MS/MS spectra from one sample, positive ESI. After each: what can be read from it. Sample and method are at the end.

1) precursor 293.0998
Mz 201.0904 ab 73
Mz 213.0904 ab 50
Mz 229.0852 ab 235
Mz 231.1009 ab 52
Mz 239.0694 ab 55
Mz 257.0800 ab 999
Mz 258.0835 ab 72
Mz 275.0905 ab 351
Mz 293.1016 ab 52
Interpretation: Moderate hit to Altenuene, COc1cc(O)c2c(c1)C1=CC(O)C(O)CC1(C)OC2=O; C15H16O6 as [M+H]+. The formula is firmer than the structure. Class: Benzopyrans. Retention 247 s.
Peak formulas, by exact mass: 293.1016 = C15H17O6+ (precursor); 275.0905 = C15H15O5+ (loss of H2O); 257.0800 = C15H13O4+ (loss of 2 H2O); 239.0694 = C15H11O3+ (loss of 3 H2O); 231.1009 = C14H15O3+ (loss of CH2O3); 229.0852 = C14H13O3+ (loss of CH2O2 + H2O); 213.0904 = C14H13O2+ (loss of CH4O4); 201.0904 = C13H13O2+ (loss of C2H4O4)

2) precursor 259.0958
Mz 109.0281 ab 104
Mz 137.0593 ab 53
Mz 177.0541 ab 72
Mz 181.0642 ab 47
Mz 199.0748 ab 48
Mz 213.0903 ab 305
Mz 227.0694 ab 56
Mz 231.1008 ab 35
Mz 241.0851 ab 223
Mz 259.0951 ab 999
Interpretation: Composition C15H15O4+; not identified further. Estimated probability 1.00. Retention 278 s.
Peak formulas, by exact mass: 259.0951 = C15H15O4+ (precursor); 241.0851 = C15H13O3+ (loss of H2O); 231.1008 = C14H15O3+ (loss of CO); 227.0694 = C14H11O3+ (loss of CH4O); 213.0903 = C14H13O2+ (loss of CH2O2); 199.0748 = C13H11O2+ (loss of C2H4O2); 181.0642 = C13H9O+ (loss of C2H6O3); 177.0541 = C10H9O3+ (loss of C5H6O); 137.0593 = C8H9O2+; 109.0281 = C6H5O2+

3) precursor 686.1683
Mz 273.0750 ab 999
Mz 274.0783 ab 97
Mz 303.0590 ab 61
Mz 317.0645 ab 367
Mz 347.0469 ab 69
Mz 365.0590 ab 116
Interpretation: No confident match or formula. Retention 256 s.

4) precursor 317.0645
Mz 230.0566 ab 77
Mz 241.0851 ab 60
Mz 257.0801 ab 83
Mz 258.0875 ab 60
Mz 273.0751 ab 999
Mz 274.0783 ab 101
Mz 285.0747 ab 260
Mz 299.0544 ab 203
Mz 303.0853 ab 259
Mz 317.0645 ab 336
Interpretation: Composition C16H13O7+; not identified further. Estimated probability 1.00. Retention 276 s.
Peak formulas, by exact mass: 317.0645 = C16H13O7+ (precursor); 299.0544 = C16H11O6+ (loss of H2O); 273.0751 = C15H13O5+ (loss of CO2)

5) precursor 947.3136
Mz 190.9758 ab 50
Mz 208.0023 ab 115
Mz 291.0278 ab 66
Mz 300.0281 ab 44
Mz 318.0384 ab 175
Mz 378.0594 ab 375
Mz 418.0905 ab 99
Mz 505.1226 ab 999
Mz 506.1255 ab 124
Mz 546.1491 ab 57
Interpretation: Not annotated. Retention 258 s.

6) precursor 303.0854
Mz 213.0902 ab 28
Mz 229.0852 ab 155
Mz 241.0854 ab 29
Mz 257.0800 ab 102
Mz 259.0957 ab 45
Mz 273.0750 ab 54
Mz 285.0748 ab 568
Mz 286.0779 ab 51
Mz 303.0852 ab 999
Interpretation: Composition C16H15O6+; not identified further. Estimated probability 1.00. Retention 264 s.
Peak formulas, by exact mass: 303.0852 = C16H15O6+ (precursor); 285.0748 = C16H13O5+ (loss of H2O); 273.0750 = C15H13O5+ (loss of CH2O); 259.0957 = C15H15O4+ (loss of CO2); 257.0800 = C15H13O4+ (loss of CH2O2); 241.0854 = C15H13O3+ (loss of CH2O3); 229.0852 = C14H13O3+ (loss of C2H2O3); 213.0902 = C14H13O2+ (loss of C2H2O4)

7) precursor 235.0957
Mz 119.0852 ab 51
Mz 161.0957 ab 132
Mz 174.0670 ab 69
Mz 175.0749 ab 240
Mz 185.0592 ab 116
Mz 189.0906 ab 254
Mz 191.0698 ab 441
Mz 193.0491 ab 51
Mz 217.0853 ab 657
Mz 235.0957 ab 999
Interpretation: C13H15O4+; most likely C13H14O4 as [M+H]+. No structure assigned. Estimated probability 0.83. Retention 277 s.
Peak formulas, by exact mass: 235.0957 = C13H15O4+ (precursor); 217.0853 = C13H13O3+ (loss of H2O); 193.0491 = C10H9O4+ (loss of C3H6); 191.0698 = C11H11O3+ (loss of C2H4O); 189.0906 = C12H13O2+ (loss of CH2O2); 185.0592 = C12H9O2+ (loss of CH6O2); 175.0749 = C11H11O2+ (loss of C2H4O2); 174.0670 = C11H10O2+•; 161.0957 = C11H13O+ (loss of C2H2O3); 119.0852 = C9H11+

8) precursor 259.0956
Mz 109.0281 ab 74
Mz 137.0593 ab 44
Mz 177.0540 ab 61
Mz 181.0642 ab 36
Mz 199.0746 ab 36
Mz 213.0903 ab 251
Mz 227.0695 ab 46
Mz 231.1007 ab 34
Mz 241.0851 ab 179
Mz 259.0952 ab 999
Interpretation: Composition C15H15O4+; not identified further. Estimated probability 1.00. Retention 289 s.
Peak formulas, by exact mass: 259.0952 = C15H15O4+ (precursor); 241.0851 = C15H13O3+ (loss of H2O); 231.1007 = C14H15O3+ (loss of CO); 227.0695 = C14H11O3+ (loss of CH4O); 213.0903 = C14H13O2+ (loss of CH2O2); 199.0746 = C13H11O2+ (loss of C2H4O2); 181.0642 = C13H9O+ (loss of C2H6O3); 177.0540 = C10H9O3+ (loss of C5H6O); 137.0593 = C8H9O2+; 109.0281 = C6H5O2+

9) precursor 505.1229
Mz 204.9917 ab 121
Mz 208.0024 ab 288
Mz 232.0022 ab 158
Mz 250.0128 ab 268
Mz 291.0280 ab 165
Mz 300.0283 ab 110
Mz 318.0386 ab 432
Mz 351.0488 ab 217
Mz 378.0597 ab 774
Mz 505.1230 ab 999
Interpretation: Unassigned. Retention 275 s.

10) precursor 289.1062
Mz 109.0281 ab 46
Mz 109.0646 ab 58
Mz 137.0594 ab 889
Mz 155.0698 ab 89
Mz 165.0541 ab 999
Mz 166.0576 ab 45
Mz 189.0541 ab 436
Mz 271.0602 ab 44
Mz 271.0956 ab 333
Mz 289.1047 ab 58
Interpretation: C16H17O5+; most likely C16H16O5 as [M+H]+. No structure assigned. Estimated probability 0.86. Retention 251 s.
Ranked candidates for C16H16O5 [M+H]+: Ascomfuran A, COc1cc(O)c2c(c1)COC2c1c(O)cc(C)cc1O 24%; something else 76%
Peak formulas, by exact mass: 289.1047 = C16H17O5+ (precursor); 271.0956 = C16H15O4+ (loss of H2O); 189.0541 = C11H9O3+; 165.0541 = C9H9O3+; 155.0698 = C8H11O3+; 137.0594 = C8H9O2+; 109.0646 = C7H9O+; 109.0281 = C6H5O2+

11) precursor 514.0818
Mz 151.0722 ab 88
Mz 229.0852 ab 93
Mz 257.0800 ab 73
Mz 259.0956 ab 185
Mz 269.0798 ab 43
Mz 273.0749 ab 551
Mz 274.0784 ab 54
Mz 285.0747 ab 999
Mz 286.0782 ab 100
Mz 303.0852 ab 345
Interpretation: No annotation. Retention 266 s.

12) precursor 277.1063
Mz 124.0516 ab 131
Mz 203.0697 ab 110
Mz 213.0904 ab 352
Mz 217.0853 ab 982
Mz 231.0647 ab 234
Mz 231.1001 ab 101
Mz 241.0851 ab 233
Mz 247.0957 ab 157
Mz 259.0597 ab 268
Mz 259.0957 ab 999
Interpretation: C15H17O5+; most likely C15H16O5 as [M+H]+. No structure assigned. Estimated probability 0.99. Retention 260 s.
Ranked candidates for C15H16O5 [M+H]+: Betaethrin B, COc1cc(O)c(Oc2cc(C)cc(O)c2)c(CO)c1 15%; something else 85%
Peak formulas, by exact mass: 259.0957 = C15H15O4+ (loss of H2O); 247.0957 = C14H15O4+ (loss of CH2O); 241.0851 = C15H13O3+ (loss of 2 H2O); 231.1001 = C14H15O3+ (loss of CH2O2); 231.0647 = C13H11O4+ (loss of C2H6O); 217.0853 = C13H13O3+ (loss of C2H4O2); 213.0904 = C14H13O2+ (loss of CH2O2 + H2O); 203.0697 = C12H11O3+ (loss of C3H6O2); 124.0516 = C7H8O2+•

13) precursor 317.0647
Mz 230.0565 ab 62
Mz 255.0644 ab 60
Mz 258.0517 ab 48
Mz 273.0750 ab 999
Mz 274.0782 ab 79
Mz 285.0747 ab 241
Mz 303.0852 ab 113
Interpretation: Composition C16H13O7+; not identified further. Estimated probability 1.00. Retention 265 s.
Peak formulas, by exact mass: 273.0750 = C15H13O5+ (loss of CO2); 255.0644 = C15H11O4+ (loss of CH2O3)

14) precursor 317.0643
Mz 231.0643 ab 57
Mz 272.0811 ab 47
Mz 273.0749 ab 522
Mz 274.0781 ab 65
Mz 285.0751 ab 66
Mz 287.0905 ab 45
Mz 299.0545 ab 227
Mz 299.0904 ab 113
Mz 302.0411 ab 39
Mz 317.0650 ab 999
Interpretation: Composition C16H13O7+; not identified further. Estimated probability 1.00. Retention 291 s.
Peak formulas, by exact mass: 317.0650 = C16H13O7+ (precursor); 299.0545 = C16H11O6+ (loss of H2O); 273.0749 = C15H13O5+ (loss of CO2); 231.0643 = C13H11O4+ (loss of C3H2O3)

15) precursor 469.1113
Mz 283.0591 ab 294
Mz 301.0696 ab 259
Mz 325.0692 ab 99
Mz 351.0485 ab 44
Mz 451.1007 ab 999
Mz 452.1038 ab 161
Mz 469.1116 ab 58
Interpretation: Composition C24H21O10+; not identified further. Estimated probability 0.99. Retention 282 s.
Peak formulas, by exact mass: 469.1116 = C24H21O10+ (precursor); 451.1007 = C24H19O9+ (loss of H2O); 351.0485 = C19H11O7+; 325.0692 = C18H13O6+; 301.0696 = C16H13O6+; 283.0591 = C16H11O5+

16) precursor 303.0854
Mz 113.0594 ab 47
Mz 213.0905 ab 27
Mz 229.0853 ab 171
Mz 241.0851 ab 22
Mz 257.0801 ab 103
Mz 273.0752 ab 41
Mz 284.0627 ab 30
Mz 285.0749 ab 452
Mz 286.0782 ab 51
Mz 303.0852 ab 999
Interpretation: Composition C16H15O6+; not identified further. Estimated probability 1.00. Retention 287 s.
Peak formulas, by exact mass: 303.0852 = C16H15O6+ (precursor); 285.0749 = C16H13O5+ (loss of H2O); 273.0752 = C15H13O5+ (loss of CH2O); 257.0801 = C15H13O4+ (loss of CH2O2); 241.0851 = C15H13O3+ (loss of CH2O3); 229.0853 = C14H13O3+ (loss of C2H2O3); 213.0905 = C14H13O2+ (loss of C2H2O4); 113.0594 = C6H9O2+

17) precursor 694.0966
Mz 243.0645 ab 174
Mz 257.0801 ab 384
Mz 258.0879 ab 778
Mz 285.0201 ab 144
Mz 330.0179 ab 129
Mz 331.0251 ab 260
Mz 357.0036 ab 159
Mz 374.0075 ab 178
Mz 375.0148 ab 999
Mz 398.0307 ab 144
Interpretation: No confident match or formula. Retention 246 s.

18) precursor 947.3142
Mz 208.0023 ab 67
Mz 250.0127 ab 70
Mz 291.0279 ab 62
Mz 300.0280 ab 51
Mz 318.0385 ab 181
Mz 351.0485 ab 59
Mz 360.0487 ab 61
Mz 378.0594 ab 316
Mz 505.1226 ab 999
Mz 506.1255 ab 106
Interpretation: No confident match or formula. Retention 282 s.

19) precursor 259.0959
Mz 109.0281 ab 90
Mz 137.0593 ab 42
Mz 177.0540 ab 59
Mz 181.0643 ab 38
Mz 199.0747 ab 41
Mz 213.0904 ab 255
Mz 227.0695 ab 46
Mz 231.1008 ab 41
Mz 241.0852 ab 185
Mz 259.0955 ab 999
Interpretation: Composition C15H15O4+; not identified further. Estimated probability 1.00. Retention 265 s.
Peak formulas, by exact mass: 259.0955 = C15H15O4+ (precursor); 241.0852 = C15H13O3+ (loss of H2O); 231.1008 = C14H15O3+ (loss of CO); 227.0695 = C14H11O3+ (loss of CH4O); 213.0904 = C14H13O2+ (loss of CH2O2); 199.0747 = C13H11O2+ (loss of C2H4O2); 181.0643 = C13H9O+ (loss of C2H6O3); 177.0540 = C10H9O3+ (loss of C5H6O); 137.0593 = C8H9O2+; 109.0281 = C6H5O2+

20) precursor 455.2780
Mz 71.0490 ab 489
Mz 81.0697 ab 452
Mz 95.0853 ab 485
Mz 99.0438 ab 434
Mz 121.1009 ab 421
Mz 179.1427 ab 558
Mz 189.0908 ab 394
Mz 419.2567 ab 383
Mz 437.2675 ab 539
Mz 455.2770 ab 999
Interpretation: Composition C28H39O5+; not identified further. Estimated probability 0.97. Retention 282 s.
Peak formulas, by exact mass: 455.2770 = C28H39O5+ (precursor); 437.2675 = C28H37O4+ (loss of H2O); 419.2567 = C28H35O3+ (loss of 2 H2O); 189.0908 = C12H13O2+; 179.1427 = C12H19O+; 121.1009 = C9H13+; 99.0438 = C5H7O2+; 95.0853 = C7H11+; 81.0697 = C6H9+; 71.0490 = C4H7O+

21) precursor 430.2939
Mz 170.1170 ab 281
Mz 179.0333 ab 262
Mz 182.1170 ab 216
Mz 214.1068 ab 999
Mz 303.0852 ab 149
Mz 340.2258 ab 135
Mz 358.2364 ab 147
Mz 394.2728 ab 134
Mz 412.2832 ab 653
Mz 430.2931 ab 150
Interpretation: Level 3: C26H39NO4 | [M+H]+ | CCC(C)c1c(O)c(C(=O)C2C3C(C)CC(C)CC3C=CC2C2(C)OC2C)c(O)n1C or isomer. Retention 259 s.
Peak formulas, by exact mass: 430.2931 = C26H40NO4+ (precursor); 412.2832 = C26H38NO3+ (loss of H2O); 394.2728 = C26H36NO2+ (loss of 2 H2O); 358.2364 = C22H32NO3+ (loss of C4H8O); 340.2258 = C22H30NO2+ (loss of C4H10O2); 214.1068 = C10H16NO4+; 182.1170 = C10H16NO2+; 170.1170 = C9H16NO2+

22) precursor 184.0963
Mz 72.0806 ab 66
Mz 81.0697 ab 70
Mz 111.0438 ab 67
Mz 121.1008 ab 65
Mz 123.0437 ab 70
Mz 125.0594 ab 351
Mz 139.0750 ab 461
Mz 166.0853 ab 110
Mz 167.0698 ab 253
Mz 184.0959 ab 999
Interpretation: Composition C9H14NO3+; not identified further. Estimated probability 1.00. Retention 259 s.
Peak formulas, by exact mass: 184.0959 = C9H14NO3+ (precursor); 167.0698 = C9H11O3+ (loss of NH3); 166.0853 = C9H12NO2+ (loss of H2O); 139.0750 = C8H11O2+ (loss of CH3NO); 125.0594 = C7H9O2+ (loss of C2H5NO); 123.0437 = C7H7O2+ (loss of C2H7NO); 111.0438 = C6H7O2+ (loss of C3H7NO); 81.0697 = C6H9+; 72.0806 = C4H10N+

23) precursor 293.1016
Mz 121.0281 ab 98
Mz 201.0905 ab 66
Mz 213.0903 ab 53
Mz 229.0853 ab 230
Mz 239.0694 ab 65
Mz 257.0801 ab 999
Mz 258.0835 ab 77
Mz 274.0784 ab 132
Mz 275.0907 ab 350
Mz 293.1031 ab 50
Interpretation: [M+H]+ of C15H16O6. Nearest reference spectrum Altenuene, COc1cc(O)c2c(c1)C1=CC(O)C(O)CC1(C)OC2=O; the fit is partial, so an isomer is as likely. Retention 261 s.
Peak formulas, by exact mass: 293.1031 = C15H17O6+ (precursor); 275.0907 = C15H15O5+ (loss of H2O); 257.0801 = C15H13O4+ (loss of 2 H2O); 239.0694 = C15H11O3+ (loss of 3 H2O); 229.0853 = C14H13O3+ (loss of CH2O2 + H2O); 213.0903 = C14H13O2+ (loss of CH4O4); 201.0905 = C13H13O2+ (loss of C2H4O4)

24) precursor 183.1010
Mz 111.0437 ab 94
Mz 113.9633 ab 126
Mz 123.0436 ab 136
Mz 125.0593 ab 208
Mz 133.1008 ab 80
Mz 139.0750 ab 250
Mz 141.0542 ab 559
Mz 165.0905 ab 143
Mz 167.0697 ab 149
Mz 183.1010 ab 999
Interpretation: Composition C10H15O3+; not identified further. Estimated probability 1.00. Retention 291 s.
Peak formulas, by exact mass: 183.1010 = C10H15O3+ (precursor); 167.0697 = C9H11O3+ (loss of CH4); 165.0905 = C10H13O2+ (loss of H2O); 141.0542 = C7H9O3+ (loss of C3H6); 139.0750 = C8H11O2+ (loss of C2H4O); 125.0593 = C7H9O2+ (loss of C3H6O); 123.0436 = C7H7O2+ (loss of C3H8O); 111.0437 = C6H7O2+ (loss of C4H8O)

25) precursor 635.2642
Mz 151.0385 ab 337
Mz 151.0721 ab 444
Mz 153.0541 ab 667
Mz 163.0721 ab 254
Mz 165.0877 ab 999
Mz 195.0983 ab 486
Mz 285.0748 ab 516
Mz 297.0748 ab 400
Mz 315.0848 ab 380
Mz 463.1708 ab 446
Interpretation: Unassigned. Retention 288 s.

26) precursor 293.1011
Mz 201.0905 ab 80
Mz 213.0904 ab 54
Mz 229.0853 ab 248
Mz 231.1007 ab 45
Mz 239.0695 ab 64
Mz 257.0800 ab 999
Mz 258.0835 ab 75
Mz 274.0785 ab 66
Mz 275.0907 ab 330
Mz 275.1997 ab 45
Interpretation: C15H16O6, [M+H]+: Altenuene or an isomer (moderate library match). COc1cc(O)c2c(c1)C1=CC(O)C(O)CC1(C)OC2=O. Class: Organoheterocyclic compounds > Benzopyrans. Retention 282 s.
Peak formulas, by exact mass: 275.0907 = C15H15O5+ (loss of H2O); 257.0800 = C15H13O4+ (loss of 2 H2O); 239.0695 = C15H11O3+ (loss of 3 H2O); 231.1007 = C14H15O3+ (loss of CH2O3); 229.0853 = C14H13O3+ (loss of CH2O2 + H2O); 213.0904 = C14H13O2+ (loss of CH4O4); 201.0905 = C13H13O2+ (loss of C2H4O4)

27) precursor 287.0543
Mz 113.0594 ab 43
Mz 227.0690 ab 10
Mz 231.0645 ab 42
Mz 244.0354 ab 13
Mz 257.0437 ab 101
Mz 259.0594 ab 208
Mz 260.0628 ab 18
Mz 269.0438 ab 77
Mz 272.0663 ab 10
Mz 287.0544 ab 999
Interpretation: Composition C15H11O6+; not identified further. Estimated probability 1.00. Retention 263 s.
Peak formulas, by exact mass: 287.0544 = C15H11O6+ (precursor); 269.0438 = C15H9O5+ (loss of H2O); 259.0594 = C14H11O5+ (loss of CO); 257.0437 = C14H9O5+ (loss of CH2O); 231.0645 = C13H11O4+ (loss of C2O2)

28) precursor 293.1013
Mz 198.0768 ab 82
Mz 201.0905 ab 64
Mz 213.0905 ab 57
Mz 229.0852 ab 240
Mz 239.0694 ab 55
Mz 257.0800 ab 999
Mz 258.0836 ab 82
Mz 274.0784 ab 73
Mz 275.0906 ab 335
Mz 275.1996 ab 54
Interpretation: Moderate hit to Altenuene, C12(C)CC(O)C(O)C=C1c1cc(OC)cc(O)c1C(=O)O2; C15H16O6 as [M+H]+. The formula is firmer than the structure. Belongs to Organoheterocyclic compounds / Benzopyrans. Retention 271 s.
Peak formulas, by exact mass: 275.0906 = C15H15O5+ (loss of H2O); 257.0800 = C15H13O4+ (loss of 2 H2O); 239.0694 = C15H11O3+ (loss of 3 H2O); 229.0852 = C14H13O3+ (loss of CH2O2 + H2O); 213.0905 = C14H13O2+ (loss of CH4O4); 201.0905 = C13H13O2+ (loss of C2H4O4)

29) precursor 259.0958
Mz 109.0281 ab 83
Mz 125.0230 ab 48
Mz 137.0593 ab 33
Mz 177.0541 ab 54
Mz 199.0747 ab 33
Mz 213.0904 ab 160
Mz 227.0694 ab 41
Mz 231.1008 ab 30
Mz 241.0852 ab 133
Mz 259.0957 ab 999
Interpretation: Composition C15H15O4+; not identified further. Possibly formed in the source. Estimated probability 1.00. Retention 255 s.
Peak formulas, by exact mass: 259.0957 = C15H15O4+ (precursor); 241.0852 = C15H13O3+ (loss of H2O); 231.1008 = C14H15O3+ (loss of CO); 227.0694 = C14H11O3+ (loss of CH4O); 213.0904 = C14H13O2+ (loss of CH2O2); 199.0747 = C13H11O2+ (loss of C2H4O2); 177.0541 = C10H9O3+ (loss of C5H6O); 137.0593 = C8H9O2+; 125.0230 = C6H5O3+; 109.0281 = C6H5O2+

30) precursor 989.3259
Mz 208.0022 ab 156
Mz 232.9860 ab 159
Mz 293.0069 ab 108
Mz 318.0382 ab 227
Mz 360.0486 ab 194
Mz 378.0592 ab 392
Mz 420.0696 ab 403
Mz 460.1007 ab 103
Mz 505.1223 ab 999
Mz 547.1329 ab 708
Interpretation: No confident match or formula. Retention 288 s.

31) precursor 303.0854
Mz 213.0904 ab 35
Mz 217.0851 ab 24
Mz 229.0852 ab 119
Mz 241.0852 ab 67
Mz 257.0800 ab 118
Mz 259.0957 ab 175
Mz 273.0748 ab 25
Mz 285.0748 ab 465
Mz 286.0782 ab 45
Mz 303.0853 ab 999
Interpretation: Composition C16H15O6+; not identified further. Possibly formed in the source. Estimated probability 1.00. Retention 254 s.
Peak formulas, by exact mass: 303.0853 = C16H15O6+ (precursor); 285.0748 = C16H13O5+ (loss of H2O); 273.0748 = C15H13O5+ (loss of CH2O); 259.0957 = C15H15O4+ (loss of CO2); 257.0800 = C15H13O4+ (loss of CH2O2); 241.0852 = C15H13O3+ (loss of CH2O3); 229.0852 = C14H13O3+ (loss of C2H2O3); 217.0851 = C13H13O3+ (loss of C3H2O3); 213.0904 = C14H13O2+ (loss of C2H2O4)

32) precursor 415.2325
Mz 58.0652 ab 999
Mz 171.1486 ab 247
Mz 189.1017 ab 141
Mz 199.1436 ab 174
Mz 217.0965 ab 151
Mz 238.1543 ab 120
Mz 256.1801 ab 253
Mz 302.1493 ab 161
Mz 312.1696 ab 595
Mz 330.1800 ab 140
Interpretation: C22H30N4O4, seen as [M+H]+. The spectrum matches Tentoxin, CC(C)CC1NC(=O)C(C)N(C)C(=O)CNC(=O)C(=Cc2ccccc2)N(C)C1=O (MSI level 2). Isomers are not excluded. Compound class: Organic acids and derivatives / Carboxylic acids and derivatives. Retention 283 s.
Peak formulas, by exact mass: 330.1800 = C18H24N3O3+ (loss of C4H7NO); 312.1696 = C18H22N3O2+; 302.1493 = C16H20N3O3+; 256.1801 = C16H22N3+; 238.1543 = C12H20N3O2+; 217.0965 = C12H13N2O2+; 199.1436 = C10H19N2O2+; 189.1017 = C11H13N2O+; 171.1486 = C9H19N2O+; 58.0652 = C3H8N+

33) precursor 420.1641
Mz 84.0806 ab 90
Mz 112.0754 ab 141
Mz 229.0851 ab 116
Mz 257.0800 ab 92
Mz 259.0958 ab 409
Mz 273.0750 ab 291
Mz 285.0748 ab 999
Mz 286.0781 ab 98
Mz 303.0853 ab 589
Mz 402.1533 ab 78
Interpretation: C21H26NO8+; most likely C21H25NO8 as [M+H]+. No structure assigned. Class: Benzene and substituted derivatives. Estimated probability 0.99. Retention 268 s.
Ranked candidates for C21H25NO8 [M+H]+: COc1cc(O)c(Oc2cc(C)cc(O)c2C(=O)NC(C(=O)O)C(C)C)c(CO)c1 (in silico) 16%; something else 84%
Peak formulas, by exact mass: 402.1533 = C21H24NO7+ (loss of H2O); 303.0853 = C16H15O6+; 285.0748 = C16H13O5+; 273.0750 = C15H13O5+; 259.0958 = C15H15O4+; 257.0800 = C15H13O4+; 229.0851 = C14H13O3+; 112.0754 = C6H10NO+; 84.0806 = C5H10N+

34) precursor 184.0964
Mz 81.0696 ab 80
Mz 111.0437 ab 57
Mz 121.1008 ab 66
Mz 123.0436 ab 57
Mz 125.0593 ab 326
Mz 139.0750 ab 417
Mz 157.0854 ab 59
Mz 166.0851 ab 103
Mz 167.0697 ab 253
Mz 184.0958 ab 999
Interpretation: C9H14NO3+; most likely C9H13NO3 as [M+H]+. No structure assigned. Estimated probability 0.92. Retention 280 s.
Ranked candidates for C9H13NO3 [M+H]+: 3-Aipta, CC(=O)C1=C(O)C(C(C)C)NC1=O 20%; something else 80%
Peak formulas, by exact mass: 184.0958 = C9H14NO3+ (precursor); 167.0697 = C9H11O3+ (loss of NH3); 166.0851 = C9H12NO2+ (loss of H2O); 157.0854 = C8H13O3+ (loss of HCN); 139.0750 = C8H11O2+ (loss of CH3NO); 125.0593 = C7H9O2+ (loss of C2H5NO); 123.0436 = C7H7O2+ (loss of C2H7NO); 111.0437 = C6H7O2+ (loss of C3H7NO); 81.0696 = C6H9+

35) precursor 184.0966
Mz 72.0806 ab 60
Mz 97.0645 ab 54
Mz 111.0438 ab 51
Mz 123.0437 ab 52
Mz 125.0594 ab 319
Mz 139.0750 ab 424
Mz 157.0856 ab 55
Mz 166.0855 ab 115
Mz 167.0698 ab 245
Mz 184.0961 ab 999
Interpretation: C9H14NO3+; most likely C9H13NO3 as [M+H]+. No structure assigned. Estimated probability 0.90. Retention 249 s.
Ranked candidates for C9H13NO3 [M+H]+: 3-Aipta, CC(=O)C1=C(O)C(C(C)C)NC1=O 15%; something else 85%
Peak formulas, by exact mass: 184.0961 = C9H14NO3+ (precursor); 167.0698 = C9H11O3+ (loss of NH3); 166.0855 = C9H12NO2+ (loss of H2O); 157.0856 = C8H13O3+ (loss of HCN); 139.0750 = C8H11O2+ (loss of CH3NO); 125.0594 = C7H9O2+ (loss of C2H5NO); 123.0437 = C7H7O2+ (loss of C2H7NO); 111.0438 = C6H7O2+ (loss of C3H7NO); 97.0645 = C6H9O+ (loss of C3H5NO2); 72.0806 = C4H10N+

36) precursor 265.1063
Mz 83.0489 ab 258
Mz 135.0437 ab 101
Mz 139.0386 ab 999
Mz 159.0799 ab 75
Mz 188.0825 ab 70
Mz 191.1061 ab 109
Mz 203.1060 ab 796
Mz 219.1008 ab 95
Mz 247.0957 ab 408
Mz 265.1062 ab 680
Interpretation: Composition C14H17O5+; not identified further. Estimated probability 1.00. Retention 262 s.
Peak formulas, by exact mass: 265.1062 = C14H17O5+ (precursor); 247.0957 = C14H15O4+ (loss of H2O); 219.1008 = C13H15O3+ (loss of CH2O2); 203.1060 = C13H15O2+ (loss of CH2O3); 191.1061 = C12H15O2+ (loss of C2H2O3); 159.0799 = C11H11O+; 139.0386 = C7H7O3+; 135.0437 = C8H7O2+; 83.0489 = C5H7O+

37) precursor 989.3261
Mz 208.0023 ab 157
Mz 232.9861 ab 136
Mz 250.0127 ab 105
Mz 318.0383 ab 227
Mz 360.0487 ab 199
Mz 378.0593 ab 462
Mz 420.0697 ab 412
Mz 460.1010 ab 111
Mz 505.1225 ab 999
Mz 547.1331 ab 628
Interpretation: No confident match or formula. Retention 278 s.

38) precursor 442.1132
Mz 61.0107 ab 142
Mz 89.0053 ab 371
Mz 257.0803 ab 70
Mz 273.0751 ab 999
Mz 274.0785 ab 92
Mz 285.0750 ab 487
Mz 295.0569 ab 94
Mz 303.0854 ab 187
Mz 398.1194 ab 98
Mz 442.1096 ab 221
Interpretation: No confident match or formula. Retention 248 s.

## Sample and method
Organism or sample type: Alternaria
Mass spectrometer: Q Exactive
Material: fungal culture extract
Time: 3 weeks
Extract: ethyl acetate
Method: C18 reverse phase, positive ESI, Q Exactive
Project: Chemical and Genetic Fungal Diversity
Accession: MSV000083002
